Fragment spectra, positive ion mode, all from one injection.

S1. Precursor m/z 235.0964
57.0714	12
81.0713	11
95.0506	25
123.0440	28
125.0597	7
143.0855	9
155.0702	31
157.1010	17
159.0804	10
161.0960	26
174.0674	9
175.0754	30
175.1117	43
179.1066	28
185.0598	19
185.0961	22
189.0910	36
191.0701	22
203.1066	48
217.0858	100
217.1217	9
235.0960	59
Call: The ion is C13H15O4+. Confidence 1.00. tR 440 s.
Fragment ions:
  123.0440 C7H7O2+
  125.0597 C7H9O2+
  143.0855 C11H11+
  155.0702 C8H11O3+
  157.1010 C12H13+
  159.0804 C11H11O+
  161.0960 C11H13O+
  175.0754 C11H11O2+
  179.1066 C11H15O2+
  185.0598 C12H9O2+
  189.0910 C12H13O2+
  191.0701 C11H11O3+
  217.0858 C13H13O3+
  235.0960 precursor

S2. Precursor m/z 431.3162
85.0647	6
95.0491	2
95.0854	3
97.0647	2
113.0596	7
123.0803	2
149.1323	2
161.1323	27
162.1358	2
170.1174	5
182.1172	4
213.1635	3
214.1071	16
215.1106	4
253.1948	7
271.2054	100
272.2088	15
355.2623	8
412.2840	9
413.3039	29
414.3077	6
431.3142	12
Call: Ion C27H43O4+, likely [M+H]+ of C27H42O4; structure open. Class: Steroids and steroid derivatives. Confidence 0.95. tR 437 s.
Fragment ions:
  85.0647 C5H9O+
  113.0596 C6H9O2+
  161.1323 C12H17+
  253.1948 C19H25+
  271.2054 C19H27O+
  355.2623 C24H35O2+
  413.3039 C27H41O3+
  431.3142 precursor

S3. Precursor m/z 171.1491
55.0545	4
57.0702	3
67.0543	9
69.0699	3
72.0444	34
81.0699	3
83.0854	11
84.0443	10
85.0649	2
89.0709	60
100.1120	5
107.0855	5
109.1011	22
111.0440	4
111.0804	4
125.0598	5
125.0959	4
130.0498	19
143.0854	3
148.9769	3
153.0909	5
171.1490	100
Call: Ion C9H19N2O+, likely [M+H]+ of C9H18N2O; structure open. Confidence 0.93. tR 434 s.
Possible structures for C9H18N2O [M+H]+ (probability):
  0.14 3-Cyclohexyl-1,1-dimethylurea, CN(C)C(=O)NC1CCCCC1
  0.86 not listed
Fragment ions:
  55.0545 C4H7+
  57.0702 C4H9+
  67.0543 C5H7+
  69.0699 C5H9+
  72.0444 C3H6NO+
  81.0699 C6H9+
  83.0854 C6H11+
  84.0443 C4H6NO+
  89.0709 C3H9N2O+
  100.1120 C6H14N+
  107.0855 C8H11+
  109.1011 C8H13+
  111.0804 C7H11O+
  125.0959 C8H13O+
  171.1490 precursor

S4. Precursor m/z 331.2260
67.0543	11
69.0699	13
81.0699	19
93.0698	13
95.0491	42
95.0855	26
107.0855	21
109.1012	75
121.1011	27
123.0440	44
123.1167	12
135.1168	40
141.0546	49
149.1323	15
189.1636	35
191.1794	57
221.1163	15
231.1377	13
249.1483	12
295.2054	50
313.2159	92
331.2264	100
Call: The ion is C21H31O3+. Class: Prenol lipids. Confidence 1.00. tR 429 s.
Fragment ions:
  67.0543 C5H7+
  69.0699 C5H9+
  81.0699 C6H9+
  93.0698 C7H9+
  95.0491 C6H7O+
  95.0855 C7H11+
  107.0855 C8H11+
  109.1012 C8H13+
  123.0440 C7H7O2+
  123.1167 C9H15+
  135.1168 C10H15+
  141.0546 C7H9O3+
  149.1323 C11H17+
  189.1636 C14H21+
  191.1794 C14H23+
  221.1163 C13H17O3+
  231.1377 C15H19O2+
  249.1483 C15H21O3+
  295.2054 C21H27O+
  313.2159 C21H29O2+
  331.2264 precursor

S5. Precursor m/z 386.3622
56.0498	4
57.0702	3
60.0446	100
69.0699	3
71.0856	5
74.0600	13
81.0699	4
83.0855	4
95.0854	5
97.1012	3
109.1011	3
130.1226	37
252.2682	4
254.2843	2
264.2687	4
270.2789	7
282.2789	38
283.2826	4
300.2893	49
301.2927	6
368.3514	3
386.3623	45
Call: The ion is C23H48NO3+. Confidence 0.96. tR 433 s.
Fragment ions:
  56.0498 C3H6N+
  60.0446 C2H6NO+
  71.0856 C5H11+
  74.0600 C3H8NO+
  95.0854 C7H11+
  130.1226 C7H16NO+
  252.2682 C17H34N+
  270.2789 C17H36NO+
  282.2789 C18H36NO+
  300.2893 C18H38NO2+
  386.3623 precursor

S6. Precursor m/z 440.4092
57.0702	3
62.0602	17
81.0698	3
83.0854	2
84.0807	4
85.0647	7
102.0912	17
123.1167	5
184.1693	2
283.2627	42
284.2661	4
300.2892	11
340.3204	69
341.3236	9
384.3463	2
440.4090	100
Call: Ion C27H54NO3+, likely [M+H]+ of C27H53NO3; structure open. Class: Fatty Acyls. Confidence 0.98. tR 438 s.
Possible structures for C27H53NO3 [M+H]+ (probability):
  0.20 CCCCCCCCCCCCCCCC(=O)OCCN1C(C)(C)CC(O)CC1(C)C (in silico)
  0.80 not listed
Fragment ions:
  57.0702 C4H9+
  62.0602 C2H8NO+
  81.0698 C6H9+
  84.0807 C5H10N+
  85.0647 C5H9O+
  102.0912 C5H12NO+
  123.1167 C9H15+
  283.2627 C18H35O2+
  300.2892 C18H38NO2+
  340.3204 C21H42NO2+
  440.4090 precursor

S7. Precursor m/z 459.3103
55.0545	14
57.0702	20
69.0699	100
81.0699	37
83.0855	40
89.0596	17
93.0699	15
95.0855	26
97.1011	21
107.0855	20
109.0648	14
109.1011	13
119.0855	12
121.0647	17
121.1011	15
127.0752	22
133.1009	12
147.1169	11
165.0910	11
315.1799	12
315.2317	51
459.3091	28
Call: The ion is C28H43O5+. Confidence 0.99. tR 436 s.
Fragment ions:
  55.0545 C4H7+
  57.0702 C4H9+
  69.0699 C5H9+
  81.0699 C6H9+
  83.0855 C6H11+
  93.0699 C7H9+
  95.0855 C7H11+
  97.1011 C7H13+
  107.0855 C8H11+
  109.0648 C7H9O+
  109.1011 C8H13+
  119.0855 C9H11+
  121.0647 C8H9O+
  127.0752 C7H11O2+
  133.1009 C10H13+
  147.1169 C11H15+
  165.0910 C10H13O2+
  315.2317 C21H31O2+
  459.3091 precursor

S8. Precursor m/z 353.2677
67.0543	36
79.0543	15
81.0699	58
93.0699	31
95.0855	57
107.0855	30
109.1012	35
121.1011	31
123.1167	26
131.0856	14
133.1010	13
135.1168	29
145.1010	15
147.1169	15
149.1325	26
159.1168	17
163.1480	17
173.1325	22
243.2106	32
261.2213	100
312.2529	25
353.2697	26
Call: Lipid MG 18:3 (C21H36O4, [M+H]+); chains and positions are not fixed. Confidence 0.93. tR 439 s.
Fragment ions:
  67.0543 C5H7+
  79.0543 C6H7+
  81.0699 C6H9+
  93.0699 C7H9+
  95.0855 C7H11+
  107.0855 C8H11+
  109.1012 C8H13+
  123.1167 C9H15+
  131.0856 C10H11+
  133.1010 C10H13+
  135.1168 C10H15+
  145.1010 C11H13+
  147.1169 C11H15+
  149.1325 C11H17+
  159.1168 C12H15+
  163.1480 C12H19+
  173.1325 C13H17+
  243.2106 C18H27+
  261.2213 C18H29O+
  353.2697 precursor

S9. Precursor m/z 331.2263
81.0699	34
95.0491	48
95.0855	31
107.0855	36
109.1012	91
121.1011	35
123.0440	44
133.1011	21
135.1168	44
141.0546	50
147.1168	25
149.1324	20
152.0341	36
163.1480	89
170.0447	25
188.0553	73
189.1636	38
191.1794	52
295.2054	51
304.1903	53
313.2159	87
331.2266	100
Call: The ion is C21H31O3+. Confidence 0.97. tR 439 s.
Fragment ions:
  81.0699 C6H9+
  95.0491 C6H7O+
  95.0855 C7H11+
  107.0855 C8H11+
  109.1012 C8H13+
  123.0440 C7H7O2+
  133.1011 C10H13+
  135.1168 C10H15+
  141.0546 C7H9O3+
  147.1168 C11H15+
  149.1324 C11H17+
  163.1480 C12H19+
  189.1636 C14H21+
  191.1794 C14H23+
  295.2054 C21H27O+
  313.2159 C21H29O2+
  331.2266 precursor

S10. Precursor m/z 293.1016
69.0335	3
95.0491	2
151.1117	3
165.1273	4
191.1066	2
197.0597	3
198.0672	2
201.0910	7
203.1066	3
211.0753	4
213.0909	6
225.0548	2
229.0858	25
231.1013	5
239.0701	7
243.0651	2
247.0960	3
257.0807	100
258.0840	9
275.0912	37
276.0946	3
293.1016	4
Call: Putatively Altenuene (C15H16O6, [M+H]+): COc1cc(O)c2c(c1)C1=CC(O)C(O)CC1(C)OC2=O. Belongs to Organoheterocyclic compounds > Benzopyrans. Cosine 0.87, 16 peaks. tR 431 s.
Fragment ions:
  69.0335 C4H5O+
  191.1066 C12H15O2+
  197.0597 C13H9O2+
  201.0910 C13H13O2+
  203.1066 C13H15O2+
  211.0753 C14H11O2+
  213.0909 C14H13O2+
  225.0548 C14H9O3+
  229.0858 C14H13O3+
  231.1013 C14H15O3+
  239.0701 C15H11O3+
  257.0807 C15H13O4+
  275.0912 C15H15O5+
  293.1016 precursor

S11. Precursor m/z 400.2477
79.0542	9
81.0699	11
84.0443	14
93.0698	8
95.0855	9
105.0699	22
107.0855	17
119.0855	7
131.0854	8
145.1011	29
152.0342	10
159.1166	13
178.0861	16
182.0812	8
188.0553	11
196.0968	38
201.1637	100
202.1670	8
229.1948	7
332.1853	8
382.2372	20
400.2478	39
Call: C24H33NO4, seen as [M+H]+. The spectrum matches Altersetin, C12CCC(C)CC1C=CC(C=CC=CC)C2(C)C(O)=C1C(=O)C(C(C)O)N=C1O (MSI level 2). Could also be CC=CC=CC1C=CC2CC(C)CCC2C1(C)C(=O)c1c(O)[nH]c(C(C)O)c1O. Class: Organoheterocyclic compounds / Pyrrolines. tR 438 s.
Fragment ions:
  79.0542 C6H7+
  81.0699 C6H9+
  84.0443 C4H6NO+
  93.0698 C7H9+
  95.0855 C7H11+
  105.0699 C8H9+
  107.0855 C8H11+
  119.0855 C9H11+
  131.0854 C10H11+
  145.1011 C11H13+
  152.0342 C7H6NO3+
  159.1166 C12H15+
  178.0861 C10H12NO2+
  182.0812 C9H12NO3+
  196.0968 C10H14NO3+
  201.1637 C15H21+
  332.1853 C19H26NO4+
  382.2372 C24H32NO3+
  400.2478 precursor

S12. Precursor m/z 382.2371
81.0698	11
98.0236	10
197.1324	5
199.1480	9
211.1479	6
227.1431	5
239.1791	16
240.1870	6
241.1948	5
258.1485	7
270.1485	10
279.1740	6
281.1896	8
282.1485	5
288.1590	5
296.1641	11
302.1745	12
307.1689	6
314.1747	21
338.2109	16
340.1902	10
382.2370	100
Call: The ion is C24H32NO3+. Confidence 1.00. tR 437 s.
Fragment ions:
  81.0698 C6H9+
  98.0236 C4H4NO2+
  197.1324 C15H17+
  199.1480 C15H19+
  211.1479 C16H19+
  227.1431 C16H19O+
  239.1791 C18H23+
  240.1870 C18H24+•
  241.1948 C18H25+
  258.1485 C16H20NO2+
  270.1485 C17H20NO2+
  279.1740 C20H23O+
  281.1896 C20H25O+
  282.1485 C18H20NO2+
  288.1590 C17H22NO3+
  296.1641 C19H22NO2+
  302.1745 C18H24NO3+
  307.1689 C21H23O2+
  314.1747 C19H24NO3+
  338.2109 C22H28NO2+
  340.1902 C21H26NO3+
  382.2370 precursor

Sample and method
Species: Alternaria
Instrument: Q Exactive
Run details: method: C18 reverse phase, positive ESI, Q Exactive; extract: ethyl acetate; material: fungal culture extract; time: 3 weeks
Title: Chemical and Genetic Fungal Diversity
